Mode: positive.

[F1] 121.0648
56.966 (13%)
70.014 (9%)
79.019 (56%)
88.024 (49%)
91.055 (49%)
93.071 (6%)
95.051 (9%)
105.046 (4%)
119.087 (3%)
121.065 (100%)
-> Ion formula C8H9O+; adduct and structure open. Estimated probability 1.00. Collision energy 35.
Annotated peaks: m/z 79.019 C5H3O+; m/z 91.055 C7H7+; m/z 121.065 C8H9O+ precursor

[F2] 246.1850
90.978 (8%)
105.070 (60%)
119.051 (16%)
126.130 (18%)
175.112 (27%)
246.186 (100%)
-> Ion formula C16H24NO+; adduct and structure open. Estimated probability 1.00. Collision energy 35.
Annotated peaks: m/z 105.070 C8H9+; m/z 175.112 C12H15O+; m/z 246.186 C16H24NO+ precursor

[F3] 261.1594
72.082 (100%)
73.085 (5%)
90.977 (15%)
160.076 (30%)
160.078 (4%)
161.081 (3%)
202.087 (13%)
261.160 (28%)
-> Likely formula C15H20N2O2 ([M+H]+, ion C15H21N2O2+). Likely class: Indoles and derivatives. Estimated probability 0.95. Collision energy 35.
Ranked candidates for C15H20N2O2 [M+H]+: 0.31 4-AcO-MET, CCN(C)CCc1c[nH]c2cccc(OC(C)=O)c12; 0.69 none of these
Annotated peaks: m/z 72.082 C4H10N+; m/z 160.076 C10H10NO+; m/z 202.087 C12H12NO2+; m/z 261.160 C15H21N2O2+ precursor

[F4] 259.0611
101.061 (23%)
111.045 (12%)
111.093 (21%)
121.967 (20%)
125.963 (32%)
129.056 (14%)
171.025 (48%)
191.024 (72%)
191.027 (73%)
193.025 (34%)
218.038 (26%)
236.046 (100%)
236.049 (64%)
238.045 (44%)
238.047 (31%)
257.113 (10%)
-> No annotation. Collision energy 35.

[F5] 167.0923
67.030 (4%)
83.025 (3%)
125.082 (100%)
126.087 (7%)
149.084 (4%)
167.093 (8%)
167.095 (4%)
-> Likely formula C7H10N4O ([M+H]+, ion C7H11N4O+). Likely class: Organonitrogen compounds. Estimated probability 0.98. Collision energy 35.
Ranked candidates for C7H10N4O [M+H]+: 0.06 CC(=O)Nc1nc(C)nc(C)n1 (in silico); 0.05 CC(=O)Nc1nnc(C)c(C)n1 (in silico); 0.89 none of these
Annotated peaks: m/z 125.082 C5H9N4+; m/z 167.093 C7H11N4O+ precursor

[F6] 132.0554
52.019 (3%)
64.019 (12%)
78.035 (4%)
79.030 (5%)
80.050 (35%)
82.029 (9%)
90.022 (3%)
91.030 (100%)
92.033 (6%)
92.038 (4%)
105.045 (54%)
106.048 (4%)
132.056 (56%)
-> Ion formula C7H6N3+; adduct and structure open. Estimated probability 1.00. Collision energy 35.
Annotated peaks: m/z 64.019 C4H2N+; m/z 78.035 C5H4N+; m/z 79.030 C4H3N2+; m/z 91.030 C5H3N2+; m/z 105.045 C6H5N2+; m/z 132.056 C7H6N3+ precursor

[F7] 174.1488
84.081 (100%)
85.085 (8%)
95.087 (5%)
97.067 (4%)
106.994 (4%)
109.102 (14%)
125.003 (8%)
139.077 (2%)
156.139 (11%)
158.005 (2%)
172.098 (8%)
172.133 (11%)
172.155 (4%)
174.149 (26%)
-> Likely formula C9H19NO2 ([M+H]+, ion C9H20NO2+). Estimated probability 0.92. Collision energy 35.
Annotated peaks: m/z 84.081 C5H10N+; m/z 109.102 C8H13+; m/z 156.139 C9H18NO+; m/z 174.149 C9H20NO2+ precursor

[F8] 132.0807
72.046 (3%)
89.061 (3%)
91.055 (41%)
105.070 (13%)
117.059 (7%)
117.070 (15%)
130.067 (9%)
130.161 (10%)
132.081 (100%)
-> Ion formula C9H10N+; adduct and structure open. Estimated probability 1.00. Collision energy 35.
Annotated peaks: m/z 91.055 C7H7+; m/z 105.070 C8H9+; m/z 132.081 C9H10N+ precursor

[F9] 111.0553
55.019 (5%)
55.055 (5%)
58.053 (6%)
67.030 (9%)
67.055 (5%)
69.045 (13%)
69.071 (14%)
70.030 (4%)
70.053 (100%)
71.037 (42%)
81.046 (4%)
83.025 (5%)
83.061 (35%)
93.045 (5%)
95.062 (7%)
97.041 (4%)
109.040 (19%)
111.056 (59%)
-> Ion formula C5H7N2O+; adduct and structure open. Estimated probability 0.96. Collision energy 35.
Annotated peaks: m/z 55.019 C3H3O+; m/z 55.055 C4H7+; m/z 67.030 C3H3N2+; m/z 69.045 C3H5N2+; m/z 70.030 C3H4NO+; m/z 83.025 C3H3N2O+; m/z 83.061 C4H7N2+; m/z 93.045 C5H5N2+; m/z 111.056 C5H7N2O+ precursor

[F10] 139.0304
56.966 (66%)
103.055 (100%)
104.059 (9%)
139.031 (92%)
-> Ion formula C8H8Cl+; adduct and structure open. Possibly formed in the source. Estimated probability 0.93. Collision energy 35.
Annotated peaks: m/z 103.055 C8H7+; m/z 139.031 C8H8Cl+ precursor

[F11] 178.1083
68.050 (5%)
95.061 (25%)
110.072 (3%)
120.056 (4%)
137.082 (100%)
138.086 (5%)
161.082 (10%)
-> Ion formula C8H12N5+; adduct and structure open. Estimated probability 1.00. Collision energy 35.
Annotated peaks: m/z 68.050 C4H6N+; m/z 95.061 C5H7N2+; m/z 137.082 C6H9N4+; m/z 161.082 C8H9N4+

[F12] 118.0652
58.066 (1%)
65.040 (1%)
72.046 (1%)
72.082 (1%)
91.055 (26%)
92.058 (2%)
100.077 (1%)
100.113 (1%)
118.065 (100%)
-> Ion formula C8H8N+; adduct and structure open. Estimated probability 0.98. Collision energy 35.
Annotated peaks: m/z 91.055 C7H7+; m/z 118.065 C8H8N+ precursor

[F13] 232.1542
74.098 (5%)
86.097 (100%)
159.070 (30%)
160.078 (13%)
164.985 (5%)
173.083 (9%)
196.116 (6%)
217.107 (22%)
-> Ion formula C11H22NO4+; adduct and structure open. Estimated probability 0.91. Collision energy 35.
Annotated peaks: m/z 86.097 C5H12N+

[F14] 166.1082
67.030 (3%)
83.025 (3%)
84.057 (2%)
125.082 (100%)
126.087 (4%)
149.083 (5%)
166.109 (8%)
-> Ion formula C7H12N5+; adduct and structure open. Estimated probability 1.00. Collision energy 35.
Annotated peaks: m/z 125.082 C5H9N4+; m/z 166.109 C7H12N5+ precursor

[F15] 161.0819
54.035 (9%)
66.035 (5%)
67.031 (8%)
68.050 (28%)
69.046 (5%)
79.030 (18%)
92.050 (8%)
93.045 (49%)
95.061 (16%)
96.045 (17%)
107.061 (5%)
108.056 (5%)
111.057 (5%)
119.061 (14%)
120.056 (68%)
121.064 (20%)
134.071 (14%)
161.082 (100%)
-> Ion formula C8H9N4+; adduct and structure open. Estimated probability 1.00. Collision energy 35.
Annotated peaks: m/z 54.035 C3H4N+; m/z 68.050 C4H6N+; m/z 79.030 C4H3N2+; m/z 92.050 C6H6N+; m/z 93.045 C5H5N2+; m/z 95.061 C5H7N2+; m/z 107.061 C6H7N2+; m/z 108.056 C5H6N3+; m/z 119.061 C7H7N2+; m/z 120.056 C6H6N3+; m/z 121.064 C6H7N3+•; m/z 134.071 C7H8N3+; m/z 161.082 C8H9N4+ precursor

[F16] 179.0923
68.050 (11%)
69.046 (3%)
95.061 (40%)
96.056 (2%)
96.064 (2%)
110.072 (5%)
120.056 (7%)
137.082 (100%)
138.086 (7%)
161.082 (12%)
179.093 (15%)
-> Likely formula C8H10N4O ([M+H]+, ion C8H11N4O+). Estimated probability 0.91. Collision energy 35.
Annotated peaks: m/z 68.050 C4H6N+; m/z 95.061 C5H7N2+; m/z 110.072 C5H8N3+; m/z 120.056 C6H6N3+; m/z 137.082 C6H9N4+; m/z 161.082 C8H9N4+; m/z 179.093 C8H11N4O+ precursor

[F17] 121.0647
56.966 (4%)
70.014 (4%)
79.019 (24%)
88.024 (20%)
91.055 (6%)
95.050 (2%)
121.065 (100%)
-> Ion formula C8H9O+; adduct and structure open. Estimated probability 0.98. Collision energy 35.
Annotated peaks: m/z 79.019 C5H3O+; m/z 91.055 C7H7+; m/z 121.065 C8H9O+ precursor

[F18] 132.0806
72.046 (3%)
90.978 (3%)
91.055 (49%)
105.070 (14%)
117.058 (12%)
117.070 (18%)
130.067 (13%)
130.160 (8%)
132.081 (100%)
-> Ion formula C9H10N+; adduct and structure open. Estimated probability 1.00. Collision energy 35.
Annotated peaks: m/z 91.055 C7H7+; m/z 105.070 C8H9+; m/z 117.058 C8H7N+•; m/z 132.081 C9H10N+ precursor

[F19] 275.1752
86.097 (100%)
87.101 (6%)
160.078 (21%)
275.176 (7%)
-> Likely formula C16H22N2O2 ([M+H]+, ion C16H23N2O2+). Likely class: Indoles and derivatives. Estimated probability 0.97. Collision energy 35.
Annotated peaks: m/z 86.097 C5H12N+; m/z 275.176 C16H23N2O2+ precursor

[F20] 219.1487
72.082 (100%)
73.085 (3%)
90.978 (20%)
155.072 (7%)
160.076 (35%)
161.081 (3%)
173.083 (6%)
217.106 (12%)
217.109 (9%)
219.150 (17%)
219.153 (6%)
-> Likely formula C13H18N2O ([M+H]+, ion C13H19N2O+). Likely class: Indoles and derivatives. Estimated probability 0.99. Collision energy 35.
Ranked candidates for C13H18N2O [M+H]+: 0.10 4-HO-MET, CCN(C)CCc1c[nH]c2cccc(O)c12; 0.05 N-despropyl ropinirole, CCCNCCc1cccc2c1CC(=O)N2; 0.85 none of these
Annotated peaks: m/z 72.082 C4H10N+; m/z 160.076 C10H10NO+; m/z 219.150 C13H19N2O+ precursor

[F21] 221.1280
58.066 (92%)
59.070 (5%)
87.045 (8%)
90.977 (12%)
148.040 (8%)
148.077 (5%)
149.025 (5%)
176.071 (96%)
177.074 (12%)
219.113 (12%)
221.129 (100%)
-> Likely formula C12H16N2O2 ([M+H]+, ion C12H17N2O2+). Likely class: Indoles and derivatives. Estimated probability 0.94. Collision energy 35.
Ranked candidates for C12H16N2O2 [M+H]+: 0.12 3-[2-(dimethylamino)ethyl]-1H-indole-5,7-diol, CN(C)CCc1c[nH]c2c(O)cc(O)cc12; 0.06 3-[2-(dimethylamino)ethyl]-1H-indole-4,7-diol, CN(C)CCc1c[nH]c2c(O)ccc(O)c12; 0.82 none of these
Annotated peaks: m/z 58.066 C3H8N+; m/z 87.045 C4H7O2+; m/z 148.040 C8H6NO2+; m/z 176.071 C10H10NO2+; m/z 221.129 C12H17N2O2+ precursor

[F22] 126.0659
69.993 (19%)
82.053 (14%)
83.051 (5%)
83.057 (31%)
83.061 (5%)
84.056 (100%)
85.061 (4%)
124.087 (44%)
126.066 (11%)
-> Likely formula C5H7N3O ([M+H]+, ion C5H8N3O+). Estimated probability 0.92. Collision energy 35.
Annotated peaks: m/z 83.061 C4H7N2+; m/z 84.056 C3H6N3+; m/z 126.066 C5H8N3O+ precursor

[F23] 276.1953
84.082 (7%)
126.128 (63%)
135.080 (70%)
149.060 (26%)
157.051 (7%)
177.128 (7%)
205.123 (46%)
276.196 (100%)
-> Likely formula C17H25NO2 ([M+H]+, ion C17H26NO2+). Estimated probability 0.99. Collision energy 35.
Ranked candidates for C17H25NO2 [M+H]+: 0.11 CCCC(C(=O)c1ccc(OC)c(C)c1)N1CCCC1 (in silico); 0.03 CCCC(C(=O)c1ccc(OCC)cc1)N1CCCC1 (in silico); 0.86 none of these
Annotated peaks: m/z 126.128 C8H16N+; m/z 135.080 C9H11O+; m/z 149.060 C9H9O2+; m/z 205.123 C13H17O2+; m/z 276.196 C17H26NO2+ precursor

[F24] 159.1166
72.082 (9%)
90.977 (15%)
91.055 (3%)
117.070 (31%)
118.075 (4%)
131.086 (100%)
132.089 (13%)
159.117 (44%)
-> Ion formula C12H15+; adduct and structure open. Estimated probability 1.00. Collision energy 35.
Annotated peaks: m/z 117.070 C9H9+; m/z 131.086 C10H11+; m/z 159.117 C12H15+ precursor

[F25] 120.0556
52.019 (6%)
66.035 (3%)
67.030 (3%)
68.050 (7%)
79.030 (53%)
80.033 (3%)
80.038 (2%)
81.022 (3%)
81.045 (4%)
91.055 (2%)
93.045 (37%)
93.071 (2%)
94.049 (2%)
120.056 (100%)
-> Ion formula C6H6N3+; adduct and structure open. Estimated probability 1.00. Collision energy 35.
Annotated peaks: m/z 52.019 C3H2N+; m/z 67.030 C3H3N2+; m/z 79.030 C4H3N2+; m/z 81.045 C4H5N2+; m/z 93.045 C5H5N2+; m/z 120.056 C6H6N3+ precursor

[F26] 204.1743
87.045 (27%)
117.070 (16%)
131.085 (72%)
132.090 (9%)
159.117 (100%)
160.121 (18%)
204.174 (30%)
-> Ion formula C14H22N+; adduct and structure open. Estimated probability 1.00. Collision energy 35.
Annotated peaks: m/z 117.070 C9H9+; m/z 131.085 C10H11+; m/z 159.117 C12H15+; m/z 204.174 C14H22N+ precursor

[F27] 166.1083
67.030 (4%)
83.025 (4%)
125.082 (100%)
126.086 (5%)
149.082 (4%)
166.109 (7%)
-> Ion formula C7H12N5+; adduct and structure open. Estimated probability 1.00. Collision energy 35.
Annotated peaks: m/z 125.082 C5H9N4+; m/z 166.109 C7H12N5+ precursor

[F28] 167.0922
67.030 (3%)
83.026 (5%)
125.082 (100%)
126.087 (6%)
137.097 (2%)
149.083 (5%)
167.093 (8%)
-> Likely formula C7H10N4O ([M+H]+, ion C7H11N4O+). Estimated probability 0.92. Collision energy 35.
Ranked candidates for C7H10N4O [M+H]+: 0.06 CC(=O)Nc1nc(C)nc(C)n1 (in silico); 0.05 CC(=O)Nc1nnc(C)c(C)n1 (in silico); 0.04 N-[6-(methylamino)pyrimidin-4-yl]acetamide, CNc1cc(NC(C)=O)ncn1; 0.85 none of these
Annotated peaks: m/z 125.082 C5H9N4+; m/z 149.083 C7H9N4+; m/z 167.093 C7H11N4O+ precursor

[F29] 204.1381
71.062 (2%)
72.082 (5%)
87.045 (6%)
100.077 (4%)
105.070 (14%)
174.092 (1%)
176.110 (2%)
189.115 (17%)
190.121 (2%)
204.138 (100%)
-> Ion formula C13H18NO+; adduct and structure open. Estimated probability 0.96. Collision energy 35.
Annotated peaks: m/z 72.082 C4H10N+; m/z 105.070 C8H9+; m/z 174.092 C11H12NO+; m/z 189.115 C12H15NO+•; m/z 204.138 C13H18NO+ precursor

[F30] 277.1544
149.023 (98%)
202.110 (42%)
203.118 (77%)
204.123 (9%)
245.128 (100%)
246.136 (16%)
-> Best ion formula, uncertain: C15H21N2O3+. Estimated probability 0.69. Collision energy 35.
Annotated peaks: m/z 149.023 C8H5O3+; m/z 202.110 C12H14N2O+•; m/z 203.118 C12H15N2O+; m/z 245.128 C14H17N2O2+; m/z 246.136 C14H18N2O2+•

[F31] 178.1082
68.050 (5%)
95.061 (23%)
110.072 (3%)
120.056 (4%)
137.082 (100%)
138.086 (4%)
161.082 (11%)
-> Ion formula C8H12N5+; adduct and structure open. Estimated probability 1.00. Collision energy 35.
Annotated peaks: m/z 68.050 C4H6N+; m/z 95.061 C5H7N2+; m/z 120.056 C6H6N3+; m/z 137.082 C6H9N4+; m/z 161.082 C8H9N4+

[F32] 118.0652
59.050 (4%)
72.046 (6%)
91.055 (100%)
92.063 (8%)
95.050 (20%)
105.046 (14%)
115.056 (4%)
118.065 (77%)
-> Ion formula C8H8N+; adduct and structure open. Estimated probability 1.00. Collision energy 35.
Annotated peaks: m/z 91.055 C7H7+; m/z 118.065 C8H8N+ precursor
